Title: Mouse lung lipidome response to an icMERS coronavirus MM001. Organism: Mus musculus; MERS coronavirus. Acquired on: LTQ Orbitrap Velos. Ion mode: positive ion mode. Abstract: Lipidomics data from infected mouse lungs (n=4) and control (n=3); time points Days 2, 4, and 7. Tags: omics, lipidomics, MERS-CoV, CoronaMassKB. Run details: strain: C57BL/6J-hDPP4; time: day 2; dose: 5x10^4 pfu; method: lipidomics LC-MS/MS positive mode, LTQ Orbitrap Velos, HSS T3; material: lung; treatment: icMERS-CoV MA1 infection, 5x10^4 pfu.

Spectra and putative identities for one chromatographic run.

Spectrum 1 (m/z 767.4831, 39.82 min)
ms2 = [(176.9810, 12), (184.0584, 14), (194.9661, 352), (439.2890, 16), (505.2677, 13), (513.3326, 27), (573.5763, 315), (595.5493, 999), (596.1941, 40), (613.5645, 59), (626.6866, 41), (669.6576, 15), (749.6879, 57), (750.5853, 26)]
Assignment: Not annotated.

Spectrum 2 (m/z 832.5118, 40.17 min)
ms2 = [(91.0544, 149, "C7H7+"), (93.0702, 130, "C7H9+"), (95.0858, 135, "C7H11+"), (105.0701, 129, "C8H9+"), (107.0853, 90, "C8H11+"), (119.0857, 203, "C9H11+"), (121.1014, 126, "C9H13+"), (131.0858, 94, "C10H11+"), (133.1012, 163, "C10H13+"), (147.1172, 95, "C11H15+"), (184.0734, 999), (203.1795, 210, "C15H23+"), (207.9980, 155), (269.2273, 91, "C20H29+"), (355.0699, 133), (361.2740, 347, "C23H37O3+"), (374.2698, 83, "C23H36NO3+"), (647.5021, 381)]
Assignment: PS 40:8, C46H74NO10P, [M+H]+; phosphatidylserine by its class-specific fragments. Only the total of carbons and double bonds is known.

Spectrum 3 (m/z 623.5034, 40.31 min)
ms2 = [(91.0545, 579, "C7H7+"), (93.0701, 595, "C7H9+"), (95.0857, 999, "C7H11+"), (105.0700, 540, "C8H9+"), (107.0857, 374, "C8H11+"), (109.1014, 519, "C8H13+"), (117.0700, 230, "C9H9+"), (119.0857, 612, "C9H11+"), (121.1013, 445, "C9H13+"), (123.1170, 394, "C9H15+"), (131.0855, 336, "C10H11+"), (133.1014, 550, "C10H13+"), (135.1170, 286, "C10H15+"), (147.1169, 303, "C11H15+"), (161.1324, 227, "C12H17+"), (203.1794, 214, "C15H23+"), (337.2739, 735, "C21H37O3+"), (623.5045, 637, "precursor")]
Assignment: Composition C41H67O4+; not identified further. Class: Glycerolipids. (p = 0.93)

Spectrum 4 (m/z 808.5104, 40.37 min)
ms2 = [(91.0542, 39), (93.0704, 41, "C7H9+"), (95.0856, 52, "C7H11+"), (105.0702, 33), (107.0855, 34), (109.1013, 42, "C8H13+"), (119.0856, 63, "C9H11+"), (121.1014, 36), (125.0006, 28), (133.1014, 32), (147.1166, 36), (184.0733, 999), (185.0767, 43), (203.1796, 56, "C15H23+"), (263.2362, 33), (337.2736, 320, "C21H37O3+"), (350.2693, 44, "C21H36NO3+"), (623.5035, 317)]
Assignment: Lipid: PS 38:6 (C44H74NO10P, [M+H]+). Only the total of carbons and double bonds is known.

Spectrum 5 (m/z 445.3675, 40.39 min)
ms2 = [(95.0858, 167, "C7H11+"), (97.1015, 184, "C7H13+"), (109.1015, 147, "C8H13+"), (111.1172, 157, "C8H15+"), (123.1170, 102, "C9H15+"), (135.1171, 108, "C10H15+"), (139.0756, 761, "C8H11O2+"), (149.1327, 155, "C11H17+"), (163.1483, 146, "C12H19+"), (165.0548, 293, "C9H9O3+"), (165.0912, 146, "C10H13O2+"), (177.0912, 246, "C11H13O2+"), (193.0860, 243, "C11H13O3+"), (203.1066, 107, "C13H15O2+"), (289.2897, 156, "C21H37+"), (307.2998, 260, "C21H39O+"), (427.3575, 132, "C29H47O2+ (loss of H2O)"), (445.3685, 999, "precursor")]
Assignment: Composition C29H49O3+; not identified further. (p = 0.91)

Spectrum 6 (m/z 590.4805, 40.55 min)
ms2 = [(95.0857, 28, "C7H11+"), (97.1013, 13), (109.1013, 32, "C8H13+"), (123.1170, 21, "C9H15+"), (124.0064, 210, "C2H6NO3S+"), (137.1326, 11, "C10H17+"), (252.2687, 25, "C17H34N+"), (256.2633, 23, "C16H34NO+"), (320.2256, 10), (334.2414, 999, "C17H36NO3S+"), (348.2571, 121, "C18H38NO3S+"), (352.2520, 839, "C17H38NO4S+"), (366.2675, 86, "C18H40NO4S+"), (572.4708, 189, "C33H66NO4S+ (loss of H2O)")]
Assignment: [M+H]+ of C33H67NO5S; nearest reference C(CCCCC)CCCCCCCCC(=O)NC(CS(=O)(=O)O)C(O)CCCCCCCCCCCCCCC, or a close isomer. Branching and double-bond position are not determined by this spectrum.

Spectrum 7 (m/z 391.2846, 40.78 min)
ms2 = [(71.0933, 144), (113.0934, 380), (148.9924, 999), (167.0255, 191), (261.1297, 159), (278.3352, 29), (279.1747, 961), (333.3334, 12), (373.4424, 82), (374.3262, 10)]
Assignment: Unassigned.

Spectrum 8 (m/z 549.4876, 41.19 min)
ms2 = [(93.0700, 47, "C7H9+"), (95.0856, 450, "C7H11+"), (97.1012, 210, "C7H13+"), (107.0857, 59, "C8H11+"), (109.1012, 318, "C8H13+"), (111.1169, 105, "C8H15+"), (121.1012, 224, "C9H13+"), (123.1168, 201, "C9H15+"), (135.1168, 206, "C10H15+"), (137.1324, 124, "C10H17+"), (149.1326, 85, "C11H17+"), (219.2108, 64, "C16H27+"), (237.2210, 160, "C16H29O+"), (239.2367, 104, "C16H31O+"), (377.3973, 58), (437.1874, 219), (493.2492, 264), (549.4874, 999, "precursor")]
Assignment: C35H65O4+; most likely C35H66O5 as [M+H-H2O]+. No structure assigned. Class: Glycerolipids. (p = 0.91)

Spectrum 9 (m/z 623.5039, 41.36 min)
ms2 = [(91.0545, 795, "C7H7+"), (93.0702, 586, "C7H9+"), (95.0858, 999, "C7H11+"), (105.0702, 605, "C8H9+"), (107.0858, 367, "C8H11+"), (109.1014, 648, "C8H13+"), (117.0701, 489, "C9H9+"), (119.0857, 599, "C9H11+"), (121.1014, 231, "C9H13+"), (123.1170, 271, "C9H15+"), (129.0701, 248, "C10H9+"), (131.0857, 704, "C10H11+"), (133.1014, 384, "C10H13+"), (143.0857, 232, "C11H11+"), (145.1014, 405, "C11H13+"), (159.1171, 300, "C12H15+"), (313.2743, 238, "C19H37O3+"), (623.5040, 898, "precursor")]
Assignment: Composition C41H67O4+; not identified further. Class: Glycerolipids. (p = 0.98)

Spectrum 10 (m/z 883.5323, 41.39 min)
ms2 = [(95.0855, 71, "C7H11+"), (159.1180, 59, "C12H15+"), (184.0735, 195), (185.1322, 75, "C14H17+"), (211.1475, 58), (213.1629, 92, "C16H21+"), (227.1777, 75, "C17H23+"), (269.2263, 195, "C20H29+"), (283.2422, 74, "C21H31+"), (293.2264, 404), (311.2367, 673), (313.2737, 999, "C19H37O3+"), (327.2328, 78, "C22H31O2+"), (367.2626, 968), (385.2750, 134), (623.5034, 745), (641.5114, 127), (883.5263, 90, "precursor")]
Assignment: Lipid PI 38:6 (C47H79O13P, [M+H]+); chains and positions are not fixed. (p = 0.95)

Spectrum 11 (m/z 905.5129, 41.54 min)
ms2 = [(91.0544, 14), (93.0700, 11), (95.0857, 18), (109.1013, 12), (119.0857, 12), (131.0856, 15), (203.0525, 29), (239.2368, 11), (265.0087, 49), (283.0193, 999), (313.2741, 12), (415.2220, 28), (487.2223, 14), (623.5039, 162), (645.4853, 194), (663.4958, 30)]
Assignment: Lipid PI 38:6 (C47H79O13P, [M+Na]+); chains and positions are not fixed. (p = 0.98)

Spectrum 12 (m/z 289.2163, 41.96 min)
ms2 = [(95.0857, 249, "C7H11+"), (119.0857, 208, "C9H11+"), (121.1013, 137, "C9H13+"), (137.0962, 275, "C9H13O+"), (139.1117, 147, "C9H15O+"), (151.1119, 410, "C10H15O+"), (157.1013, 382, "C12H13+"), (159.1170, 999, "C12H15+"), (163.1120, 140, "C11H15O+"), (171.1169, 192, "C13H15+"), (173.1326, 272, "C13H17+"), (199.1480, 455, "C15H19+ (loss of C4H10O2)"), (201.1273, 196, "C14H17O+ (loss of C5H12O)"), (213.1639, 142, "C16H21+ (loss of C3H8O2)"), (215.1794, 259, "C16H23+ (loss of C3H6O2)"), (217.1586, 411, "C15H21O+ (loss of C4H8O)"), (257.1899, 306, "C18H25O+ (loss of CH4O)"), (289.2155, 385, "precursor")]
Assignment: Composition C19H29O2+; not identified further. (p = 1.00).
Possible structures for C19H28O2 [M+H]+ (probability): COCC1CCC2C1=CC1(C)CCC(C)=C1CC(=O)C2C (0.09); CC(=O)C=CC=C(C)C=CCC1=C(C)CC(O)CC1(C)C (0.06); something else (0.85)

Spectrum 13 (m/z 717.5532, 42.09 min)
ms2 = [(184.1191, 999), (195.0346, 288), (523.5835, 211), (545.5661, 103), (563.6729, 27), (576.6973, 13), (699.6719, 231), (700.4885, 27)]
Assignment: No confident match or formula.

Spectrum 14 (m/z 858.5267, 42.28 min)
ms2 = [(91.0543, 381, "C7H7+"), (93.0699, 314, "C7H9+"), (95.0857, 258, "C7H11+"), (105.0699, 341, "C8H9+"), (107.0857, 219, "C8H11+"), (117.0701, 166, "C9H9+"), (119.0855, 470, "C9H11+"), (121.1011, 234, "C9H13+"), (131.0855, 235, "C10H11+"), (133.1014, 258, "C10H13+"), (145.1010, 165, "C11H13+"), (147.1169, 165, "C11H15+"), (184.0733, 970), (203.1792, 296, "C15H23+"), (283.0188, 362), (374.2693, 170, "C23H36NO3+"), (387.2900, 746, "C25H39O3+"), (673.5178, 999)]
Assignment: Level 3: PS 42:9 | C48H76NO10P | [M+H]+. Sum composition; the individual chains are not resolved.

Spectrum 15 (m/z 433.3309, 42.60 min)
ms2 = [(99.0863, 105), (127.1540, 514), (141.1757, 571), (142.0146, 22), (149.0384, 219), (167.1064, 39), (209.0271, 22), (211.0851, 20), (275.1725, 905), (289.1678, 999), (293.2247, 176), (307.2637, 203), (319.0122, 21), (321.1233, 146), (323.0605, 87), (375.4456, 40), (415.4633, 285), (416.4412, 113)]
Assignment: No confident match or formula.

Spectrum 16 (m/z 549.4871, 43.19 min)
ms2 = [(93.0700, 47, "C7H9+"), (95.0856, 460, "C7H11+"), (97.1012, 206, "C7H13+"), (107.0856, 63, "C8H11+"), (109.1012, 293, "C8H13+"), (111.1169, 109, "C8H15+"), (121.1012, 205, "C9H13+"), (123.1168, 189, "C9H15+"), (135.1168, 221, "C10H15+"), (137.1323, 116, "C10H17+"), (149.1324, 98, "C11H17+"), (151.1480, 42, "C11H19+"), (163.1480, 30, "C12H19+"), (219.2106, 80, "C16H27+"), (221.2271, 26, "C16H29+"), (237.2211, 211, "C16H29O+"), (239.2367, 126, "C16H31O+"), (549.4874, 999, "precursor")]
Assignment: C35H65O4+; most likely C35H66O5 as [M+H-H2O]+. No structure assigned. Class: Glycerolipids. (p = 0.92)

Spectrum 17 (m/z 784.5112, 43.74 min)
ms2 = [(91.0545, 32), (93.0702, 26), (95.0857, 64, "C7H11+"), (105.0703, 29), (109.1015, 34), (119.0856, 40, "C9H11+"), (123.1168, 28), (124.9999, 27), (133.1011, 33), (184.0734, 999), (185.0771, 22), (203.1792, 52, "C15H23+"), (239.2372, 34), (269.2270, 28), (313.2741, 363, "C19H37O3+"), (367.2840, 28), (374.2701, 24), (599.5033, 329, "C39H67O4+")]
Assignment: phosphatidylserine; PS 36:4; C42H74NO10P; [M+H]+. Sum composition; the individual chains are not resolved.

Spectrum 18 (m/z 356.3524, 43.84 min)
ms2 = [(95.0859, 150, "C7H11+"), (97.1014, 250, "C7H13+"), (109.1020, 123, "C8H13+"), (111.0804, 126, "C7H11O+"), (111.1171, 129, "C8H15+"), (135.1165, 248, "C10H15+"), (139.1117, 203, "C9H15O+"), (143.1070, 122, "C8H15O2+"), (149.1324, 272, "C11H17+"), (153.1275, 168, "C10H17O+"), (163.1483, 180, "C12H19+"), (167.1429, 165, "C11H19O+"), (181.1582, 123, "C12H21O+"), (303.3047, 331, "C22H39+ (loss of 2 H2O + NH3)"), (321.3170, 411, "C22H41O+ (loss of H2O + NH3)"), (326.3415, 177, "C21H44NO+ (loss of CH2O)"), (338.3435, 999, "C22H44NO+ (loss of H2O)"), (356.3494, 299, "precursor")]
Assignment: C22H46NO2+; most likely C22H45NO2 as [M+H]+. No structure assigned. Class: Fatty Acyls. (p = 0.82).
Possible structures for C22H45NO2 [M+H]+ (probability): 22-aminodocosanoic acid, NCCCCCCCCCCCCCCCCCCCCCC(=O)O (0.24); something else (0.76)

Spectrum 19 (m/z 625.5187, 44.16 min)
ms2 = [(91.0544, 289, "C7H7+"), (93.0700, 237, "C7H9+"), (95.0856, 507, "C7H11+"), (97.1013, 174, "C7H13+"), (105.0701, 258, "C8H9+"), (107.0858, 198, "C8H11+"), (109.1013, 324, "C8H13+"), (117.0699, 130, "C9H9+"), (119.0857, 343, "C9H11+"), (121.1012, 317, "C9H13+"), (131.0855, 128, "C10H11+"), (133.1012, 247, "C10H13+"), (135.1170, 291, "C10H15+"), (149.1322, 131, "C11H17+"), (203.1792, 225, "C15H23+"), (265.2527, 179, "C18H33O+"), (339.2895, 999, "C21H39O3+"), (625.5182, 473, "precursor")]
Assignment: C41H69O4+; most likely C41H70O5 as [M+H-H2O]+. No structure assigned. Class: Glycerolipids. (p = 0.98)

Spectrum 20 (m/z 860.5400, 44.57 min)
ms2 = [(91.0545, 416, "C7H7+"), (93.0700, 342, "C7H9+"), (95.0856, 292, "C7H11+"), (105.0701, 375, "C8H9+"), (109.1014, 146, "C8H13+"), (117.0697, 138, "C9H9+"), (119.0858, 466, "C9H11+"), (121.1014, 209, "C9H13+"), (131.0856, 212, "C10H11+"), (133.1013, 343, "C10H13+"), (135.1168, 130, "C10H15+"), (145.1012, 230, "C11H13+"), (147.1169, 189, "C11H15+"), (171.1167, 186, "C13H15+"), (184.0732, 820), (203.1792, 434, "C15H23+"), (389.3049, 858, "C25H41O3+"), (675.5342, 999)]
Assignment: PS 42:8, C48H78NO10P, [M+H]+; phosphatidylserine by its class-specific fragments.

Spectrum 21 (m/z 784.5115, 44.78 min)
ms2 = [(91.0542, 27), (95.0856, 68, "C7H11+"), (105.0701, 29), (109.1013, 35), (119.0857, 44, "C9H11+"), (123.1169, 27), (131.0856, 21), (133.1013, 35), (184.0733, 999), (185.0772, 24), (203.1792, 71, "C15H23+"), (239.2367, 43, "C16H31O+"), (269.2269, 25), (313.2740, 420, "C19H37O3+"), (361.2748, 21), (374.2702, 26), (599.5029, 368, "C39H67O4+"), (612.4973, 55)]
Assignment: [M+H]+ of PS 36:4, C42H74NO10P (rule-based lipid annotation). Sum composition; the individual chains are not resolved.

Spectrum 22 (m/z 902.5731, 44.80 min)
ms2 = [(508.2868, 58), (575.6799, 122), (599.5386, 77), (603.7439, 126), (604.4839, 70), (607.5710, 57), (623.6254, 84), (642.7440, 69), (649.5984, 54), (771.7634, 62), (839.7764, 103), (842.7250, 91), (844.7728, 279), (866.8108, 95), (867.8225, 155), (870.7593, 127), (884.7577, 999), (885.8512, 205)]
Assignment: Not annotated.

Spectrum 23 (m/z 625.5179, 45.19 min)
ms2 = [(91.0544, 360, "C7H7+"), (93.0701, 285, "C7H9+"), (95.0857, 594, "C7H11+"), (97.1013, 160, "C7H13+"), (105.0700, 249, "C8H9+"), (107.0857, 174, "C8H11+"), (109.1012, 426, "C8H13+"), (117.0700, 263, "C9H9+"), (119.0856, 296, "C9H11+"), (121.1013, 198, "C9H13+"), (123.1170, 170, "C9H15+"), (131.0856, 390, "C10H11+"), (133.1013, 178, "C10H13+"), (145.1012, 218, "C11H13+"), (159.1168, 166, "C12H15+"), (201.1635, 148, "C15H21+"), (339.2892, 173, "C21H39O3+"), (625.5181, 999, "precursor")]
Assignment: C41H69O4+; most likely C41H70O5 as [M+H-H2O]+. No structure assigned. Class: Glycerolipids. (p = 0.98)

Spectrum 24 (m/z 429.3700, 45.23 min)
ms2 = [(149.0962, 56, "C10H13O+"), (163.1120, 201, "C11H15O+"), (165.0911, 999, "C10H13O2+"), (175.1118, 55, "C12H15O+"), (177.0910, 77, "C11H13O2+"), (191.1068, 95, "C12H15O2+"), (201.1275, 38), (205.1223, 136, "C13H17O2+"), (219.1381, 111, "C14H19O2+"), (233.1538, 67, "C15H21O2+"), (247.1695, 42, "C16H23O2+"), (275.2007, 42, "C18H27O2+"), (289.2166, 53, "C19H29O2+"), (303.2323, 55, "C20H31O2+"), (317.2479, 34), (401.3424, 68, "C27H45O2+ (loss of C2H4)"), (411.3626, 52, "C29H47O+ (loss of H2O)"), (429.3731, 877, "precursor")]
Assignment: Composition C29H49O2+; not identified further. Class: Prenol lipids. (p = 0.99).
Possible structures for C29H48O2 [M+H]+ (probability): Cc1c(C)c2c(c(C)c1O)C=CC(C)(CCCC(C)CCCC(C)CCCC(C)C)O2 (0.27); C=C(C)C(CCC(C)CCCC(C)C)CCC1(C)CCc2c(C)c(O)c(C)c(C)c2O1 (0.04); something else (0.69)

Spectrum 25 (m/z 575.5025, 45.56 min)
ms2 = [(93.0700, 93, "C7H9+"), (95.0856, 591, "C7H11+"), (97.1012, 125, "C7H13+"), (107.0855, 72, "C8H11+"), (109.1012, 354, "C8H13+"), (119.0853, 52, "C9H11+"), (121.1012, 98, "C9H13+"), (123.1168, 268, "C9H15+"), (133.1011, 92, "C10H13+"), (135.1169, 92, "C10H15+"), (137.1324, 147, "C10H17+"), (147.1169, 55, "C11H15+"), (149.1323, 72, "C11H17+"), (161.1322, 78, "C12H17+"), (175.1478, 64, "C13H19+"), (239.2368, 146, "C16H31O+"), (263.2366, 182, "C18H31O+"), (575.5029, 999, "precursor")]
Assignment: C37H67O4+; most likely C37H68O5 as [M+H-H2O]+. No structure assigned. Class: Glycerolipids. (p = 0.95)

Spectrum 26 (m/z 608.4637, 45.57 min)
ms2 = [(104.1071, 559, "C5H14NO+"), (124.9998, 14), (184.0732, 999, "C5H15NO4P+"), (258.1098, 31), (425.3989, 26), (590.4540, 124, "C32H65NO6P+ (loss of H2O)"), (608.4645, 227, "precursor")]
Assignment: LPC 24:0, C32H66NO7P, [M+H]+; lysophosphatidylcholine by its class-specific fragments. The spectrum gives chain length, not branching or attachment site.

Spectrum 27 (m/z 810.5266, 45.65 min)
ms2 = [(91.0542, 24), (93.0696, 18), (95.0856, 40, "C7H11+"), (97.1013, 15), (105.0695, 14), (109.1015, 22), (119.0858, 25), (121.1015, 32), (123.1168, 16), (125.0003, 15), (133.1011, 26), (135.1162, 26), (184.0732, 999, "C5H15NO4P+"), (185.0773, 23), (203.1791, 32), (265.2527, 18), (339.2892, 188, "C21H39O3+"), (625.5187, 171)]
Assignment: C44H77NO10P+; most likely C44H76NO10P as [M+H]+. No structure assigned. Class: Glycerophospholipids. (p = 1.00)

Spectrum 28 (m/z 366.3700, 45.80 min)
ms2 = [(95.0857, 63, "C7H11+"), (97.1014, 94, "C7H13+"), (109.1014, 61, "C8H13+"), (111.1171, 75, "C8H15+"), (114.0915, 53, "C6H12NO+"), (121.1014, 39, "C9H13+"), (123.1170, 42, "C9H15+"), (128.1071, 53, "C7H14NO+"), (135.1170, 56, "C10H15+"), (142.1228, 46, "C8H16NO+"), (149.1326, 52, "C11H17+"), (156.1384, 44, "C9H18NO+"), (163.1483, 41, "C12H19+"), (226.2167, 38, "C14H28NO+"), (254.2480, 38, "C16H32NO+"), (331.3362, 216, "C24H43+ (loss of H2O + NH3)"), (349.3468, 308, "C24H45O+ (loss of NH3)"), (366.3736, 999, "precursor")]
Assignment: C24H48NO+; most likely C24H47NO as [M+H]+. No structure assigned. Class: Fatty Acyls. (p = 0.98)

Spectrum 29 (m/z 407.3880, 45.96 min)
ms2 = [(95.0856, 635, "C7H11+"), (97.1013, 379, "C7H13+"), (109.1013, 999, "C8H13+"), (111.1169, 370, "C8H15+"), (113.0598, 993, "C6H9O2+"), (123.0806, 375, "C8H11O+"), (123.1169, 946, "C9H15+"), (127.0754, 311, "C7H11O2+"), (137.0962, 396, "C9H13O+"), (137.1325, 753, "C10H17+"), (141.0910, 299, "C8H13O2+"), (151.1119, 235, "C10H15O+"), (151.1481, 689, "C11H19+"), (155.1067, 472, "C9H15O2+"), (165.1636, 298, "C12H21+"), (179.1430, 284, "C12H19O+"), (389.3789, 285, "C27H49O+ (loss of H2O)"), (407.3931, 410, "precursor")]
Assignment: Composition C27H51O2+; not identified further. (p = 0.94)
